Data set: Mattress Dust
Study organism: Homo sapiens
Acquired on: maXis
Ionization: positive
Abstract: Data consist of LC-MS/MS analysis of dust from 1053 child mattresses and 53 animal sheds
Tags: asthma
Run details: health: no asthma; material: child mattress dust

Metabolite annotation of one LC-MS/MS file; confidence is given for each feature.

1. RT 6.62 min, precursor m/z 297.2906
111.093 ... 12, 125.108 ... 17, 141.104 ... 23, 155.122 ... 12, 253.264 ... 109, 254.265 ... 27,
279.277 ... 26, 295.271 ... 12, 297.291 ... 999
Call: Ion C18H37N2O+, likely [M+H]+ of C18H36N2O; structure open. Estimated probability 0.79.
Possible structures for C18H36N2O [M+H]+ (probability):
  42% 2-(2-tridecyl-4,5-dihydroimidazol-1-yl)ethanol, CCCCCCCCCCCCCC1=NCCN1CCO
  4% 1-(2-tridecyl-4,5-dihydroimidazol-1-yl)ethanol, CCCCCCCCCCCCCC1=NCCN1C(C)O
  54% not listed
Peak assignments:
  111.093 = C6H11N2+
  125.108 = C7H13N2+
  253.264 = C16H33N2+ (C2H4O lost)
  279.277 = C18H35N2+ (H2O lost)
  297.291 = C18H37N2O+ (precursor)

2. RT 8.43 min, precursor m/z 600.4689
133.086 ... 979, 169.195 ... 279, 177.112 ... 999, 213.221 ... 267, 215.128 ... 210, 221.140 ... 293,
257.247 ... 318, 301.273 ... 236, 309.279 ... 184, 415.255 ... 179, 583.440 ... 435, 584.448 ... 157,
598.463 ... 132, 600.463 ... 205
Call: Ion formula C30H66NO10+; adduct and structure open. Likely class: Organooxygen compounds. Estimated probability 1.00.
Peak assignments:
  169.195 = C12H25+
  177.112 = C8H17O4+
  213.221 = C14H29O+
  215.128 = C11H19O4+
  257.247 = C16H33O2+
  301.273 = C18H37O3+
  309.279 = C20H37O2+
  415.255 = C18H39O10+
  583.440 = C30H63O10+ (NH3 lost)
  600.463 = C30H66NO10+ (precursor)

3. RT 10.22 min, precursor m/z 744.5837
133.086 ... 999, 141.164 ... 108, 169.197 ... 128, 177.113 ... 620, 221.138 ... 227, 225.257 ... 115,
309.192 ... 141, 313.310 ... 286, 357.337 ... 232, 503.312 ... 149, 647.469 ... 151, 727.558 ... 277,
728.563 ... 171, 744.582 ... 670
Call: Ion C38H82NO12+, likely [M+NH4]+ of C38H78O12; structure open. Estimated probability 0.95.
Possible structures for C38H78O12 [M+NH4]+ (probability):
  43% CCCCCCCCCCCCCCCCOCCOCCOCCOCCOCCOCCOCCOCCOCCOCCOCCO
  57% not listed
Peak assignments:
  141.164 = C10H21+
  169.197 = C12H25+
  177.113 = C8H17O4+
  221.138 = C10H21O5+
  225.257 = C16H33+
  309.192 = C14H29O7+
  313.310 = C20H41O2+
  357.337 = C22H45O3+
  503.312 = C22H47O12+
  727.558 = C38H79O12+ (NH3 lost)
  744.582 = C38H82NO12+ (precursor)

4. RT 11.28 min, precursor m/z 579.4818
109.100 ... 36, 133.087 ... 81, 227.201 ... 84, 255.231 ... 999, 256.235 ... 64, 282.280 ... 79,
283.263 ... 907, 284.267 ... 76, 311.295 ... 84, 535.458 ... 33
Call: Ion formula C32H67O8+; adduct and structure open. Another ion of the same compound would help confirm this. Estimated probability 0.95.
Peak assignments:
  227.201 = C14H27O2+
  255.231 = C16H31O2+
  283.263 = C18H35O2+
  311.295 = C20H39O2+
